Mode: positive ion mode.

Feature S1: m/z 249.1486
small (0-15%) at m/z 147.0805 [C10H11O+] 203.1068 [C13H15O2+].
large (15-100%) at m/z 249.1482 [C15H21O3+ precursor] 189.0910 [C12H13O2+] 217.0857 189.1274 [C13H17O+] 208.1275 231.1380 [C15H19O2+] 175.0753 [C11H11O2+] 161.0959 [C11H13O+] 175.1118 [C12H15O+] 217.1224 [C14H17O2+] 231.1014 203.1429 [C14H19O+].
Annotation: Composition C15H21O3+; not identified further. (p = 1.00). RT 8.1 min.

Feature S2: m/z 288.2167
small (0-15%) at m/z 97.0653 [C6H9O+] 109.1016 [C8H13+] 253.1799 [C15H25O3+] 113.0601 [C6H9O2+] 114.0633.
large (15-100%) at m/z 175.1482 [C13H19+] 239.1642 [C14H23O3+] 193.1589 [C13H21O+] 221.1537 [C14H21O2+] 95.0860 [C7H11+] 111.0808 [C7H11O+] 189.1121 [C9H17O4+] 271.1906 [C15H27O4+] 177.1638 [C13H21+].
Annotation: Composition C15H30NO4+; not identified further. (p = 1.00). RT 8.2 min.

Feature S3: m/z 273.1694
small (0-15%) at m/z 195.1382 [C12H19O2+] 181.1224 [C11H17O2+] 145.1013 [C11H13+] 121.1015 [C9H13+] 95.0861 [C7H11+] 135.1170 [C10H15+] 97.0653 [C6H9O+].
large (15-100%) at m/z 227.1278 [C12H19O4+] 209.1173 [C12H17O3+] 163.1118 [C11H15O+] 191.1068 [C12H15O2+] 139.1118 [C9H15O+] 167.1068 [C10H15O2+] 241.1435 [C13H21O4+].
Annotation: Ion C14H25O5+, likely [M+H]+ of C14H24O5; structure open. (p = 1.00). RT 8.2 min.

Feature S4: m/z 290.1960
small (0-15%) at m/z 195.1378 [C12H19O2+] 181.1220 [C11H17O2+] 145.1013 [C11H13+] 273.1694 [C14H25O5+] 139.1118 [C9H15O+] 115.0391 [C5H7O3+] 157.1224 [C9H17O2+].
large (15-100%) at m/z 241.1435 [C13H21O4+] 227.1277 [C12H19O4+] 209.1173 [C12H17O3+] 249.1102 163.1118 [C11H15O+] 191.1067 [C12H15O2+] 167.1068.
Annotation: Ion C14H28NO5+, likely [M+NH4]+ of C14H24O5; structure open. (p = 0.96). RT 8.3 min.

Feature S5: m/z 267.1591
large (15-100%) at m/z 249.1485 [C15H21O3+] 221.1537 [C14H21O2+] 267.1590 [C15H23O4+ precursor] 231.1380 [C15H19O2+] 111.0444 [C6H7O2+] 203.1431 [C14H19O+] 207.1379 [C13H19O2+] 185.1325 [C14H17+] 235.1327 [C14H19O3+] 207.1018 [C12H15O3+] 133.1014 [C10H13+] 213.1275 [C15H17O+] 147.0806 [C10H11O+] 171.1167 [C13H15+].
Annotation: Composition C15H23O4+; not identified further. (p = 1.00). RT 8.3 min.

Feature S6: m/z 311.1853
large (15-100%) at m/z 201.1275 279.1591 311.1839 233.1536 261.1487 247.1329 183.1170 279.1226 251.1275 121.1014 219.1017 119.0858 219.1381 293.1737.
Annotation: Unknown. RT 8.3 min.

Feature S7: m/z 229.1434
small (0-15%) at m/z 123.1170 [C9H15+] 81.0705 [C6H9+] 157.1012 [C12H13+] 105.0703 [C8H9+] 193.1224 [C12H17O2+] 119.0858 [C9H11+] 121.1014 [C9H13+] 211.1329 91.0548 [C7H7+] 97.0653 [C6H9O+].
large (15-100%) at m/z 229.1434 [C12H21O4+ precursor] 147.1169 [C11H15+] 165.1275 [C11H17O+] 175.1118 [C12H15O+].
Annotation: C12H20O4, [M+H]+: FA 12:2;O2 or an isomer (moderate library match). The places of the oxygens and of any double bond are not determined. Belongs to fatty acid. RT 8.4 min.

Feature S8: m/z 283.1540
large (15-100%) at m/z 201.0911 [C13H13O2+] 129.0548 [C6H9O3+] 219.1017 [C13H15O3+] 251.1278 [C14H19O4+] 101.0602 [C5H9O2+] 173.0962 [C12H13O+] 191.1067 [C12H15O2+] 233.1174 [C14H17O3+] 205.1223 [C13H17O2+] 159.0805 223.1330 [C13H19O3+] 177.0909 [C11H13O2+] 283.1529 [C15H23O5+ precursor] 131.0858 [C10H11+].
Annotation: Ion C15H23O5+, likely [M+H]+ of C15H22O5; structure open. (p = 0.84). RT 8.4 min.

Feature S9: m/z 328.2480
small (0-15%) at m/z 310.2376 [C18H32NO3+] 141.0910 99.0809 95.0860.
large (15-100%) at m/z 158.1176 [C8H16NO2+] 328.2481 [C18H34NO4+ precursor] 176.1281 [C8H18NO3+] 140.1070 [C8H14NO+].
Annotation: [M+H]+ of C18H33NO4; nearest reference CC(C)CC1NC(=O)CCCCCCCC(C)OC(=O)CC1O, or a close isomer. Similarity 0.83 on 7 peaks. RT 8.4 min.

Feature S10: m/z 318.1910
small (0-15%) at m/z 209.1173 [C12H17O3+] 237.1849 177.0911 205.1589 [C14H21O+] 149.0962 [C10H13O+].
large (15-100%) at m/z 269.1383 [C14H21O5+] 237.1122 [C13H17O4+] 195.1017.
Annotation: Ion C15H28NO6+, likely [M+NH4]+ of C15H24O6; structure open. (p = 0.98). RT 8.5 min.

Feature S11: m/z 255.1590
large (15-100%) at m/z 241.1436 [C13H21O4+] 177.1275 [C12H17O+] 195.1381 [C12H19O2+] 205.1224 [C13H17O2+] 158.0271 223.1329 [C13H19O3+] 195.1018 [C11H15O3+] 141.0005 139.0755 [C8H11O2+] 255.1592 [C14H23O4+ precursor] 214.0897 159.1168 [C12H15+] 223.0967 237.1488 [C14H21O3+].
Annotation: Composition C14H23O4+; not identified further. (p = 1.00). RT 8.5 min.

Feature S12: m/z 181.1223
small (0-15%) at m/z 67.0549 [C5H7+] 153.1275 [C10H17O+].
large (15-100%) at m/z 181.1223 [C11H17O2+ precursor] 111.0808 [C7H11O+] 163.1118 [C11H15O+] 121.1014 [C9H13+] 135.1169 [C10H15+] 93.0704 [C7H9+] 116.9722 83.0498 [C5H7O+] 139.9880 163.1481 107.0859 [C8H11+] 81.0705 [C6H9+].
Annotation: Composition C11H17O2+; not identified further. (p = 1.00). RT 8.5 min.

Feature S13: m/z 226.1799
small (0-15%) at m/z 83.0861 [C6H11+] 95.0860 [C7H11+] 97.1016 [C7H13+] 107.0859 [C8H11+] 181.1587 [C12H21O+] 121.1014 [C9H13+] 198.1853 [C12H24NO+] 208.1696 [C13H22NO+] 217.0974 93.0704 [C7H9+].
large (15-100%) at m/z 226.1801 [C13H24NO2+ precursor] 180.1747 [C12H22N+] 163.1481 [C12H19+] 81.0705 [C6H9+].
Annotation: Composition C13H24NO2+; not identified further. (p = 1.00). RT 8.5 min.

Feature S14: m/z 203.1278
small (0-15%) at m/z 55.0550 [C4H7+] 157.1224 [C9H17O2+] 67.0550 [C5H7+] 93.0704 [C7H9+] 189.1122 [C9H17O4+] 81.0705 [C6H9+] 79.0549 [C6H7+].
large (15-100%) at m/z 125.0963 [C8H13O+] 97.1017 [C7H13+] 203.1279 [C10H19O4+ precursor] 107.0859 [C8H11+] 83.0862 [C6H11+] 135.0806 [C9H11O+] 153.0911 [C9H13O2+].
Annotation: Composition C10H19O4+; not identified further. May be an in-source fragment. (p = 1.00). RT 8.7 min.

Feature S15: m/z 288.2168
small (0-15%) at m/z 210.1571 178.1309 175.1483 [C13H19+] 160.1202 121.1015 [C9H13+].
large (15-100%) at m/z 239.1642 [C14H23O3+] 211.1694 [C13H23O2+].
Annotation: Ion C15H30NO4+, likely [M+NH4]+ of C15H26O4; structure open. (p = 0.96). RT 8.7 min.

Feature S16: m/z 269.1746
large (15-100%) at m/z 269.1748 [C15H25O4+ precursor] 181.1588 [C12H21O+] 251.1643 [C15H23O3+] 219.1380 [C14H19O2+] 237.1487 [C14H21O3+] 195.1018 [C11H15O3+] 237.1126 217.1295 95.0861 [C7H11+] 81.0705 [C6H9+] 191.1430 [C13H19O+] 223.1693 [C14H23O2+] 209.1537 [C13H21O2+] 107.0859 [C8H11+].
Annotation: Composition C15H25O4+; not identified further. (p = 1.00). RT 8.7 min.

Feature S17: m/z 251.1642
small (0-15%) at m/z 173.1327 [C13H17+] 149.0962 [C10H13O+] 177.0909 [C11H13O2+].
large (15-100%) at m/z 251.1643 [C15H23O3+ precursor] 191.1431 [C13H19O+] 219.1381 [C14H19O2+] 191.1068 [C12H15O2+] 151.0755 [C9H11O2+] 216.9477 98.9847 233.1536 [C15H21O2+] 219.1019 135.0806 [C9H11O+] 163.1119 [C11H15O+].
Annotation: Composition C15H23O3+; not identified further. (p = 0.99) May be an in-source fragment of S16. RT 8.8 min.

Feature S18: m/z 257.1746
small (0-15%) at m/z 119.0859 [C9H11+] 193.1225 [C12H17O2+] 95.0861 [C7H11+] 133.1013 [C10H13+] 171.1170 [C13H15+] 107.0859 [C8H11+].
large (15-100%) at m/z 207.1381 [C13H19O2+] 225.1485 [C13H21O3+] 243.1592 [C13H23O4+] 179.1431 [C12H19O+] 161.1325 [C12H17+] 239.1645 [C14H23O3+] 189.1275 [C13H17O+] 147.1169 [C11H15+].
Annotation: Composition C14H25O4+; not identified further. (p = 1.00). RT 8.8 min.

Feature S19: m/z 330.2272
small (0-15%) at m/z 227.1430 [C16H19O+] 111.0809 [C7H11O+] 253.1798 [C15H25O3+] 203.1280 [C10H19O4+] 313.2001 199.1481 [C15H19+] 185.1325 [C14H17+] 217.1591 [C15H21O+] 209.1327 299.1862 [C16H27O5+].
large (15-100%) at m/z 281.1749 [C16H25O4+] 263.1643 [C16H23O3+] 235.1695 [C15H23O2+] 245.1537 [C16H21O2+].
Annotation: Composition C17H32NO5+; not identified further. (p = 1.00). RT 8.8 min.

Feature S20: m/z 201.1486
small (0-15%) at m/z 123.1171 [C9H15+] 105.0703 [C8H9+] 67.0549 [C5H7+].
large (15-100%) at m/z 137.1326 [C10H17+] 201.1485 [C11H21O3+ precursor] 57.0343 [C3H5O+] 81.0705 [C6H9+] 147.1169 [C11H15+] 95.0860 [C7H11+] 165.1275 [C11H17O+] 93.0704 [C7H9+] 97.1017 [C7H13+] 155.1431 [C10H19O+] 183.1381 [C11H19O2+].
Annotation: Ion C11H21O3+, likely [M+H]+ of C11H20O3; structure open. (p = 0.99). RT 8.9 min.
Structure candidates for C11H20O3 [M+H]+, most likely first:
  8-propionyl caprylic acid, CCC(=O)CCCCCCCC(=O)O (0.18)
  something else (0.82)

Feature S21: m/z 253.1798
small (0-15%) at m/z 221.1536 [C14H21O2+] 225.1849 [C14H25O2+] 137.0961 [C9H13O+] 85.0654 [C5H9O+] 133.1013 [C10H13+] 137.0598 [C8H9O2+] 175.1481 [C13H19+] 95.0860 [C7H11+] 211.1692 [C13H23O2+] 221.1173 81.0705 [C6H9+] 93.0704 [C7H9+].
large (15-100%) at m/z 253.1797 [C15H25O3+ precursor] 179.1067 [C11H15O2+].
Annotation: Composition C15H25O3+; not identified further. (p = 1.00). RT 8.9 min.

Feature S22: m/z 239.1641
small (0-15%) at m/z 167.1067 [C10H15O2+] 81.0705 [C6H9+] 171.1170 [C13H15+] 119.0858 [C9H11+].
large (15-100%) at m/z 207.1381 [C13H19O2+] 239.1642 [C14H23O3+ precursor] 161.1326 [C12H17+] 189.1275 [C13H17O+] 179.1431 [C12H19O+] 221.1537 [C14H21O2+] 123.0807 [C8H11O+] 147.1169 [C11H15+] 165.1274 [C11H17O+] 95.0861 [C7H11+].
Annotation: Composition C14H23O3+; not identified further. (p = 1.00). RT 9.0 min.

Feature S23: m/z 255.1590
large (15-100%) at m/z 223.1329 [C13H19O3+] 255.1593 [C14H23O4+ precursor] 205.1223 [C13H17O2+] 195.1382 [C12H19O2+] 158.0271 141.0006 177.1274 [C12H17O+] 214.0895 241.1435 [C13H21O4+] 83.0861 [C6H11+] 237.1848 191.1068 [C12H15O2+] 135.1169 [C10H15+] 95.0861 [C7H11+].
Annotation: Composition C14H23O4+; not identified further. May be an in-source fragment. (p = 1.00). RT 9.0 min.

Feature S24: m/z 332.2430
large (15-100%) at m/z 251.2006 [C16H27O2+] 219.1745 [C15H23O+] 237.1848 [C15H25O2+] 201.1638 [C15H21+] 283.1903 [C16H27O4+] 95.0860 [C7H11+] 209.1901 [C14H25O+] 109.1016 [C8H13+] 265.1798 [C16H25O3+] 81.0705 [C6H9+] 301.2009 [C16H29O5+] 135.1170 [C10H15+] 121.1015 [C9H13+] 315.2165 [C17H31O5+].
Annotation: Composition C17H34NO5+; not identified further. (p = 1.00). RT 9.0 min.

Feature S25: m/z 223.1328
large (15-100%) at m/z 111.0444 [C6H7O2+] 167.1431 [C11H19O+] 223.1329 [C13H19O3+ precursor] 81.0705 [C6H9+] 95.0860 [C7H11+] 83.0498 [C5H7O+] 173.1326 107.0859 [C8H11+] 149.1326 [C11H17+] 195.1381 [C12H19O2+] 67.0549 [C5H7+] 205.1225 [C13H17O2+] 145.1013 [C11H13+] 93.0704 [C7H9+].
Annotation: Composition C13H19O3+; not identified further. May be an in-source fragment. (p = 1.00). RT 9.1 min.

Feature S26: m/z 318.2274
small (0-15%) at m/z 95.0860 [C7H11+] 301.2008 [C16H29O5+] 237.1486 [C14H21O3+] 81.0705 [C6H9+] 219.1381 [C14H19O2+] 251.1642 [C15H23O3+] 193.1588 [C13H21O+] 149.1326 [C11H17+] 125.0599 [C7H9O2+] 175.1483 [C13H19+].
large (15-100%) at m/z 223.1692 [C14H23O2+] 191.1431 [C13H19O+] 173.1326 [C13H17+] 269.1747 [C15H25O4+].
Annotation: Composition C16H32NO5+; not identified further. (p = 1.00). RT 9.1 min.

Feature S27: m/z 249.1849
small (0-15%) at m/z 205.1588 [C14H21O+] 119.0858 [C9H11+] 133.1013 [C10H13+] 95.0860 [C7H11+] 147.1169 [C11H15+].
large (15-100%) at m/z 249.1849 [C16H25O2+ precursor] 191.1431 [C13H19O+] 231.1744 [C16H23O+] 189.1639 [C14H21+] 207.1745 [C14H23O+] 175.1119 [C12H15O+] 189.1274 [C13H17O+] 173.1327 [C13H17+] 217.1224.
Annotation: Composition C16H25O2+; not identified further. (p = 1.00). RT 9.1 min.

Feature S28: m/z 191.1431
small (0-15%) at m/z 135.1170 [C10H15+] 131.0857 [C10H11+] 121.1015 [C9H13+] 95.0860 [C7H11+] 145.1013 [C11H13+] 135.0806 [C9H11O+] 149.1327 [C11H17+] 93.0704 [C7H9+] 147.1169 [C11H15+] 109.1015 [C8H13+] 133.1015 [C10H13+].
large (15-100%) at m/z 191.1431 [C13H19O+ precursor] 173.1326 [C13H17+] 107.0859 [C8H11+].
Annotation: Composition C13H19O+; not identified further. (p = 1.00). RT 9.1 min.

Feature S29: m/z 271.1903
small (0-15%) at m/z 119.0858 [C9H11+] 253.1801 [C15H25O3+] 185.1325 [C14H17+] 95.0861 [C7H11+] 137.0962 [C9H13O+] 93.0704 [C7H9+] 161.1324 [C12H17+] 211.1118.
large (15-100%) at m/z 221.1537 [C14H21O2+] 239.1643 [C14H23O3+] 175.1482 [C13H19+] 257.1747 [C14H25O4+] 203.1432 [C14H19O+] 193.1589 [C13H21O+].
Annotation: Composition C15H27O4+; not identified further. (p = 1.00). RT 9.1 min.

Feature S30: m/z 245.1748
small (0-15%) at m/z 93.0703 [C7H9+] 95.0861 [C7H11+] 69.0706 [C5H9+] 107.0859 [C8H11+] 185.0961 109.1016 [C8H13+].
large (15-100%) at m/z 245.1749 [C13H25O4+ precursor] 149.1326 [C11H17+] 167.1432 [C11H19O+] 159.1169 [C12H15+] 81.0705 [C6H9+] 83.0862 [C6H11+] 177.1274 [C12H17O+] 185.1327.
Annotation: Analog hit: Dodecanedioic acid | O=C(O)CCCCCCCCCCC(=O)O | [M+H]+ | delta +14.0157 | +CH2. Formula C13H24O4, [M+H]+. The scaffold is a hypothesis. RT 9.2 min.

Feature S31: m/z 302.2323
small (0-15%) at m/z 135.1170 [C10H15+] 189.1639 [C14H21+] 267.1954 [C16H27O3+].
large (15-100%) at m/z 253.1798 [C15H25O3+] 225.1849 [C14H25O2+] 235.1693 [C15H23O2+].
Annotation: Composition C16H32NO4+; not identified further. (p = 1.00). RT 9.3 min.

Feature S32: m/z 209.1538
small (0-15%) at m/z 97.0653 [C6H9O+] 107.0860 [C8H11+] 191.1431 [C13H19O+] 95.0861 [C7H11+] 125.0599 [C7H9O2+] 167.1431 [C11H19O+] 93.0704 [C7H9+] 149.0962 [C10H13O+] 121.1013 [C9H13+].
large (15-100%) at m/z 111.1172 [C8H15+] 209.1537 [C13H21O2+ precursor] 99.0445 [C5H7O2+] 69.0706 [C5H9+] 149.1326 [C11H17+].
Annotation: Composition C13H21O2+; not identified further. (p = 0.99). RT 9.3 min.

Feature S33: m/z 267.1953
small (0-15%) at m/z 95.0861 [C7H11+] 107.0860 [C8H11+] 235.0967 217.1588 [C15H21O+] 109.1015 [C8H13+] 207.1380 [C13H19O2+] 123.0806 [C8H11O+].
large (15-100%) at m/z 267.1953 [C16H27O3+ precursor] 235.1693 [C15H23O2+] 207.1016 235.1328 189.1638 [C14H21+] 133.1012 [C10H13+] 81.0705 [C6H9+].
Annotation: Composition C16H27O3+; not identified further. (p = 1.00). RT 9.4 min.

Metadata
Organism listed for the study: Synechococcus and Environmental
Acquired on: Q-Exactive HF
Preparation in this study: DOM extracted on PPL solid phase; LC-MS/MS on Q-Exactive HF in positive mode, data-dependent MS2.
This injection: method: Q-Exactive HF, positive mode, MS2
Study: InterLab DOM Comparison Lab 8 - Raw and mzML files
